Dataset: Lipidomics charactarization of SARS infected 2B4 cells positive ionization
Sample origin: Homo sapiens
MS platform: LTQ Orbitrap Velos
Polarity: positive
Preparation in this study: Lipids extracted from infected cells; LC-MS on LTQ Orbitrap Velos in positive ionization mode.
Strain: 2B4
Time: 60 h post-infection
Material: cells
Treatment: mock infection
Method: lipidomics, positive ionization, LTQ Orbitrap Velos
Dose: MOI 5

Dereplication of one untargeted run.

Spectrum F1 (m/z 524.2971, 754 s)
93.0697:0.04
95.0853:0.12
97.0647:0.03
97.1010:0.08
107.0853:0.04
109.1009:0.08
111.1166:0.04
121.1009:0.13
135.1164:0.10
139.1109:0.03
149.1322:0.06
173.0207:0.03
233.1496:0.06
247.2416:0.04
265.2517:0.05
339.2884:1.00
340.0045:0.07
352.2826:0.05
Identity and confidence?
The ion is C24H47NO9P+. Likely class: Glycerophospholipids.
Peak formulas, by exact mass: 93.0697: C7H9+ | 95.0853: C7H11+ | 97.1010: C7H13+ | 107.0853: C8H11+ | 109.1009: C8H13+ | 121.1009: C9H13+ | 135.1164: C10H15+ | 149.1322: C11H17+ | 247.2416: C18H31+ | 265.2517: C18H33O+ | 339.2884: C21H39O3+ | 352.2826: C21H38NO3+

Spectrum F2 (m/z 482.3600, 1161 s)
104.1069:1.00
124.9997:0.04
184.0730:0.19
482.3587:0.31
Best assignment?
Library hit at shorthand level: LPC O-16:0 | C24H52NO6P | [M+H]+. The isomer PC O-16:0 fits about as well.
Peak formulas, by exact mass: 104.1069: C5H14NO+ | 124.9997: C2H6O4P+ | 184.0730: C5H15NO4P+ | 482.3587: C24H53NO6P+ precursor

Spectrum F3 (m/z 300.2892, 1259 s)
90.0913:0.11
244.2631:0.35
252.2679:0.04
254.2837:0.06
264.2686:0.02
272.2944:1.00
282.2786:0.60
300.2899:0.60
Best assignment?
C18H38NO2+; most likely C18H37NO2 as [M+H]+. No structure assigned.
Peak formulas, by exact mass: 90.0913: C4H12NO+ | 244.2631: C15H34NO+ loss of C3H4O | 254.2837: C17H36N+ loss of CH2O2 | 272.2944: C17H38NO+ loss of CO | 282.2786: C18H36NO+ loss of H2O | 300.2899: C18H38NO2+ precursor

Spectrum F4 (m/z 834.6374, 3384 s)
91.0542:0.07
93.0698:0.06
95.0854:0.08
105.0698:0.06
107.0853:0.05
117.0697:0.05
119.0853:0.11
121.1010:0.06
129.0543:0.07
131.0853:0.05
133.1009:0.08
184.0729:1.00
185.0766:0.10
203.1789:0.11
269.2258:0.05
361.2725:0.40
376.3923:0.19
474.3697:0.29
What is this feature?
The ion is C49H89NO7P+. Likely class: Glycerophospholipids.
Peak formulas, by exact mass: 91.0542: C7H7+ | 93.0698: C7H9+ | 95.0854: C7H11+ | 105.0698: C8H9+ | 107.0853: C8H11+ | 117.0697: C9H9+ | 119.0853: C9H11+ | 121.1010: C9H13+ | 129.0543: C6H9O3+ | 131.0853: C10H11+ | 133.1009: C10H13+ | 184.0729: C5H15NO4P+ | 203.1789: C15H23+ | 269.2258: C20H29+ | 361.2725: C23H37O3+ | 376.3923: C26H50N+ | 474.3697: C26H53NO4P+

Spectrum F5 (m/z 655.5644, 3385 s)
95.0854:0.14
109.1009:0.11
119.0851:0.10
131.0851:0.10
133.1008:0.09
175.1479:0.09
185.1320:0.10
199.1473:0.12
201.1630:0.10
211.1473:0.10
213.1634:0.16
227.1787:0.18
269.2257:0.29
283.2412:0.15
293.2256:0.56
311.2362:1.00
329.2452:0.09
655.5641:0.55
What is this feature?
The ion is C43H75O4+.
Peak formulas, by exact mass: 95.0854: C7H11+ | 109.1009: C8H13+ | 119.0851: C9H11+ | 131.0851: C10H11+ | 133.1008: C10H13+ | 175.1479: C13H19+ | 185.1320: C14H17+ | 199.1473: C15H19+ | 201.1630: C15H21+ | 211.1473: C16H19+ | 213.1634: C16H21+ | 227.1787: C17H23+ | 269.2257: C20H29+ | 283.2412: C21H31+ | 293.2256: C22H29+ | 311.2362: C22H31O+ | 329.2452: C22H33O2+ | 655.5641: C43H75O4+ precursor

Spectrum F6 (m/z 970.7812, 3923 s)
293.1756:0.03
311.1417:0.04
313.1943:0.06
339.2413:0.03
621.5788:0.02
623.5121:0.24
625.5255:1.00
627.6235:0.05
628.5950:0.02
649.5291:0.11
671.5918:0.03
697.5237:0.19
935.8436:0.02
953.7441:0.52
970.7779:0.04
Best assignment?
The ion is C63H104NO6+.
Peak formulas, by exact mass: 313.1943: C24H25+ | 627.6235: C40H83O4+ | 649.5291: C47H69O+ | 697.5237: C47H69O4+ | 970.7779: C63H104NO6+ precursor

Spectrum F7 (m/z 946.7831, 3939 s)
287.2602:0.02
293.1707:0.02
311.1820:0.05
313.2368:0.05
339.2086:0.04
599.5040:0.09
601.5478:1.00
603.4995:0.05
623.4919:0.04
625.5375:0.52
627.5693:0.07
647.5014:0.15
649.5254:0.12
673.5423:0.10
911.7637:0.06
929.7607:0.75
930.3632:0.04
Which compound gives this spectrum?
C61H104NO6+; most likely C61H100O6 as [M+NH4]+. No structure assigned.
Peak formulas, by exact mass: 313.2368: C18H33O4+ | 599.5040: C39H67O4+ | 601.5478: C40H73O3+ | 603.4995: C38H67O5+ | 627.5693: C42H75O3+ | 647.5014: C43H67O4+ | 673.5423: C42H73O6+ | 929.7607: C61H101O6+ loss of NH3

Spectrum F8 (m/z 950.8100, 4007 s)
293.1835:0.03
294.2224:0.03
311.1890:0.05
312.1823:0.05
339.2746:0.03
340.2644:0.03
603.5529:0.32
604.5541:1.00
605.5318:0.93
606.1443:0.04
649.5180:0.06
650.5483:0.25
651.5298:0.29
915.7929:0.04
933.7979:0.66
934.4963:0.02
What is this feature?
The ion is C61H108NO6+.
Peak formulas, by exact mass: 312.1823: C16H26NO5+ | 604.5541: C35H74NO6+ | 605.5318: C42H69O2+ | 649.5180: C43H69O4+ | 650.5483: C43H72NO3+ | 651.5298: C43H71O4+ | 933.7979: C61H105O6+ loss of NH3

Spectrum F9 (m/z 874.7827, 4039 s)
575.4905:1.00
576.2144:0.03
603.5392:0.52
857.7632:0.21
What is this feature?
The ion is C55H104NO6+.
Peak formulas, by exact mass: 603.5392: C39H71O4+ | 857.7632: C55H101O6+ loss of NH3

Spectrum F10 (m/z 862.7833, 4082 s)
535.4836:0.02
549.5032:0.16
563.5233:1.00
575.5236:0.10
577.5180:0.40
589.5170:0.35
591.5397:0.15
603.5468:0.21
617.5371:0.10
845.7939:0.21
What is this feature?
The ion is C54H104NO6+.
Peak formulas, by exact mass: 575.5236: C34H71O6+ | 577.5180: C37H69O4+ | 589.5170: C38H69O4+ | 591.5397: C38H71O4+

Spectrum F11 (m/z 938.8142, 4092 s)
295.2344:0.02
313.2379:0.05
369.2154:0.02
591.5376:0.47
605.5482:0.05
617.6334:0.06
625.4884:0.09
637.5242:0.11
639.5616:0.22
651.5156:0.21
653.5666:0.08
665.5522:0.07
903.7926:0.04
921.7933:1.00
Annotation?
The ion is C60H108NO6+.
Peak formulas, by exact mass: 313.2379: C18H33O4+ | 591.5376: C38H71O4+ | 605.5482: C39H73O4+ | 625.4884: C40H65O5+ | 639.5616: C39H75O6+ | 653.5666: C40H77O6+ | 665.5522: C44H73O4+ | 921.7933: C60H105O6+ loss of NH3

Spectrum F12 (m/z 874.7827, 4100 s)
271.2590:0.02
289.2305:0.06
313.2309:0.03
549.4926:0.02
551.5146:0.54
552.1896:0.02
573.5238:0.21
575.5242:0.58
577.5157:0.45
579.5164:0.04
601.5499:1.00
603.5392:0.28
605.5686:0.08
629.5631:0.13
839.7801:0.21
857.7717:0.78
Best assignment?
The ion is C55H104NO6+.
Peak formulas, by exact mass: 573.5238: C38H69O3+ | 575.5242: C34H71O6+ | 577.5157: C37H69O4+ | 601.5499: C40H73O3+ | 603.5392: C39H71O4+ | 629.5631: C38H77O6+

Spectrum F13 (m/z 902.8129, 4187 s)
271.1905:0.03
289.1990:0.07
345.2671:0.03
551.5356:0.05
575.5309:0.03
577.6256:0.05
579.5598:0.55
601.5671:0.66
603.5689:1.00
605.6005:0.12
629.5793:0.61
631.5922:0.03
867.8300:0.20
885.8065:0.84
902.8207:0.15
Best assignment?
The ion is C57H108NO6+.
Peak formulas, by exact mass: 289.1990: C15H29O5+ | 551.5356: C36H71O3+ | 577.6256: C40H81O+ | 603.5689: C40H75O3+ | 629.5793: C42H77O3+ | 902.8207: C57H108NO6+ precursor

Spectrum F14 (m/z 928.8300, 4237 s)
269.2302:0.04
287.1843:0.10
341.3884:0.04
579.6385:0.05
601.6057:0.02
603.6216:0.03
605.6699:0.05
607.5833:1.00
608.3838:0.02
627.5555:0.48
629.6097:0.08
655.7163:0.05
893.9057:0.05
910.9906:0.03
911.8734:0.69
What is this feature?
Ion formula probably C59H110NO6+.
Peak formulas, by exact mass: 287.1843: C15H27O5+ | 579.6385: C40H83O+ | 607.5833: C43H75O+ | 627.5555: C38H75O6+ | 629.6097: C39H81O5+ | 655.7163: C47H91+

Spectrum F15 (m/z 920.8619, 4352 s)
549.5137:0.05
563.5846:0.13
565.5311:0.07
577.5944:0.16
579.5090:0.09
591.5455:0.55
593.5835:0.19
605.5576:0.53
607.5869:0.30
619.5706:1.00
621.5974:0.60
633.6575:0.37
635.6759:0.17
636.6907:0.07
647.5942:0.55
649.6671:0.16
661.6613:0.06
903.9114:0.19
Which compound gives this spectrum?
The ion is C58H114NO6+.
Peak formulas, by exact mass: 577.5944: C39H77O2+ | 593.5835: C39H77O3+ | 619.5706: C40H75O4+ | 633.6575: C43H85O2+ | 635.6759: C43H87O2+ | 647.5942: C42H79O4+

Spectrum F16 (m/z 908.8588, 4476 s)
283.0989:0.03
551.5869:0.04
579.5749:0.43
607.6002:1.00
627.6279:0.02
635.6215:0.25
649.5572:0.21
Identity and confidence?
The ion is C57H114NO6+.
Peak formulas, by exact mass: 579.5749: C38H75O3+ | 607.6002: C40H79O3+

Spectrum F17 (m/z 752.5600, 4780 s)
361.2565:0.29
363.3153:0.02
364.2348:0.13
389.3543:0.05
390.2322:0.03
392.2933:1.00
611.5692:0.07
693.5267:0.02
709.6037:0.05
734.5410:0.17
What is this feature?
The ion is C43H79NO7P+. Likely class: Glycerophospholipids.
Peak formulas, by exact mass: 734.5410: C43H77NO6P+ loss of H2O
